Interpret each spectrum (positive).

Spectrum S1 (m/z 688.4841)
175.1328	122	C9H19O3+
131.0704	999	C6H11O3+
117.0912	322	C6H13O2+
115.0758	61	C6H11O2+
103.0757	123	C5H11O2+
Call: Ion C33H70NO13+, likely [M+NH4]+ of C33H66O13; structure open. (p = 0.98). RT = 9.5 min.
Candidates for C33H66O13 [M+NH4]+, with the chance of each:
- CC(O)COC(C)COC(C)COC(C)COC(C)COC(C)COC(C)COC(C)COC(C)COC(C)COC(C)C(=O)O (in silico) (0.12)
- CC(O)COC(C)COC(C)COC(C)COC(C)COC(C)COC(C)COC(C)COC(C)COC(C)COCCC(=O)O (0.06)
- other (0.82)

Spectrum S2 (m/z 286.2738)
269.1752	115
268.2633	999	C17H34NO+ (H2O lost)
250.2524	135
238.2529	183	C16H32N+ (CH4O2 lost)
228.1961	109	C13H26NO2+ (C4H10 lost)
175.1479	143
109.1014	180	C8H13+ (C9H23NO2 lost)
95.0861	179	C7H11+ (C10H25NO2 lost)
83.0862	96	C6H11+
81.0704	110	C6H9+
Call: Ion C17H36NO2+, likely [M+H]+ of C17H35NO2; structure open. (p = 0.95). RT = 9.6 min

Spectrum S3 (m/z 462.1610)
444.1506	999	C19H26NO11+ (H2O lost)
402.1038	390	C16H20NO11+ (C3H8O lost)
394.3114	67
361.0411	75	C13H13O12+ (C6H15N lost)
308.0618	867	C10H14NO10+ (C9H14O2 lost)
292.0306	166	C9H10NO10+ (C10H18O2 lost)
285.0093	140	C7H9O12+ (C12H19N lost)
284.0254	282	C7H10NO11+ (C12H18O lost)
268.9785	146	C6H5O12+ (C13H23N lost)
171.0469	71
Call: Formula only (level 4): ion C19H28NO12+; adduct uncertain. RT = 9.6 min

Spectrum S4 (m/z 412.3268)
395.3005	293	C20H43O7+ (NH3 lost)
344.1343	155
177.1126	121	C8H17O4+
168.1388	94	C10H18NO+
142.1593	89
133.0860	541	C6H13O3+
119.0856	96	C9H11+
107.0853	97	C8H11+
89.0603	999	C4H9O2+
85.0653	91	C5H9O+
Call: Ion C20H46NO7+, likely [M+NH4]+ of C20H42O7; structure open. (p = 0.93). RT = 9.6 min.
Candidates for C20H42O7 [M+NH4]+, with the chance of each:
- CCCCCCCCOCCOCCOCCOCCOCCOCCO (0.50)
- other (0.50)

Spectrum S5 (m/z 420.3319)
195.1228	619	C8H19O5+
191.1795	247	C14H23+
151.0965	220	C6H15O4+
135.1169	999	C10H15+
133.0861	209
121.1014	254	C9H13+
109.1016	187	C8H13+
107.0859	309	C8H11+
95.0860	246	C7H11+
89.0603	414
Call: Ion C22H46NO6+, likely [M+NH4]+ of C22H42O6; structure open. (p = 0.91). RT = 9.7 min

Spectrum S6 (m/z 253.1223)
253.1222	701	C17H17O2+ precursor
235.1116	999	C17H15O+ (H2O lost)
220.0881	55
207.0803	102	C15H11O+ (C2H6O lost)
175.0753	848	C11H11O2+ (C6H6 lost)
105.0338	54	C7H5O+ (C10H12O lost)
Call: Ion C17H17O2+, likely [M+H]+ of C17H16O2; structure open. (p = 0.99). RT = 9.8 min

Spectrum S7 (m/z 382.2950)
364.2992	405
347.2583	698	C22H35O3+ (H2O + NH3 lost)
329.2488	672	C22H33O2+ (2 H2O + NH3 lost)
284.2369	999	C20H30N+ (C2H10O4 lost)
154.1234	505	C9H16NO+
123.0447	411	C7H7O2+
121.1018	475	C9H13+
109.1015	384	C8H13+
107.0861	401	C8H11+
81.0705	436	C6H9+
Call: Ion formula C22H40NO4+; adduct and structure open. (p = 0.98). RT = 9.8 min

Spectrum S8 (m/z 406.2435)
307.0123	49
229.1434	999	C12H21O4+ (C7H15NO4 lost)
161.0809	89	C7H13O4+
143.0703	123	C7H11O3+
129.0547	87	C6H9O3+
115.0757	74	C6H11O2+
111.0444	180	C6H7O2+
Call: Ion C19H36NO8+, likely [M+NH4]+ of C19H32O8; structure open. (p = 0.99). RT = 9.8 min.
Candidates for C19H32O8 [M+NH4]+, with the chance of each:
- COC(=O)CCCCC(=O)OCC(C)(C)COC(=O)CCCCC(=O)OC (in silico) (0.12)
- other (0.88)

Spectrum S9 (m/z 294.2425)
294.2425	328	C18H32NO2+ precursor
277.2160	999	C18H29O2+ (NH3 lost)
259.2053	212	C18H27O+ (H2O + NH3 lost)
238.0894	317
133.1009	258	C10H13+ (C8H19NO2 lost)
121.1014	230	C9H13+ (C9H19NO2 lost)
111.0808	640	C7H11O+ (C11H21NO lost)
95.0860	274	C7H11+ (C11H21NO2 lost)
93.0704	292	C7H9+
81.0706	355	C6H9+
Call: Ion formula C18H32NO2+; adduct and structure open. (p = 1.00). RT = 9.9 min

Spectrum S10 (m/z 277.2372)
151.0965	286	C6H15O4+ (C9H18 lost)
133.0861	183
107.0706	45	C4H11O3+ (C11H22O lost)
89.0603	999
85.1018	204	C6H13+ (C9H20O4 lost)
Call: Ion formula C15H33O4+; adduct and structure open. (p = 1.00). RT = 10.0 min

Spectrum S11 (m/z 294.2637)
277.2412	198
277.2153	122
276.1089	117
248.1134	104
151.0967	812	C6H15O4+ (C9H21N lost)
133.0860	310
107.0857	98	C8H11+ (C7H25NO4 lost)
93.0704	104	C7H9+
89.0603	999
85.1018	242	C6H13+
Call: Ion C15H36NO4+, likely [M+NH4]+ of C15H32O4; structure open. Likely class: Organooxygen compounds. (p = 0.92). RT = 10.0 min.
Candidates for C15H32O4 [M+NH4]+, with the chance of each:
- 2-[2-(2-nonoxyethoxy)ethoxy]ethanol, CCCCCCCCCOCCOCCOCCO (0.45)
- 2-[2-[2-(7-methyloctoxy)ethoxy]ethoxy]ethanol, CC(C)CCCCCCOCCOCCOCCO (0.04)
- other (0.51)

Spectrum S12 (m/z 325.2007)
293.1743	71	C17H25O4+ (CH4O lost)
269.1381	171	C14H21O5+ (C4H8 lost)
237.1120	879	C13H17O4+ (C5H12O lost)
209.1171	999	C12H17O3+ (C6H12O2 lost)
191.1066	56	C12H15O2+ (C6H14O3 lost)
181.0494	48	C9H9O4+ (C9H20O lost)
153.0545	84	C8H9O3+ (C10H20O2 lost)
111.0443	57	C6H7O2+
Call: Ion formula probably C18H29O5+. (p = 0.84). RT = 10.1 min

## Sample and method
Mass spectrometer: Q Exactive
Method: C18 reverse phase, Q Exactive
Run type: blank
Data set: DOM samples from Aruba 2019
MassIVE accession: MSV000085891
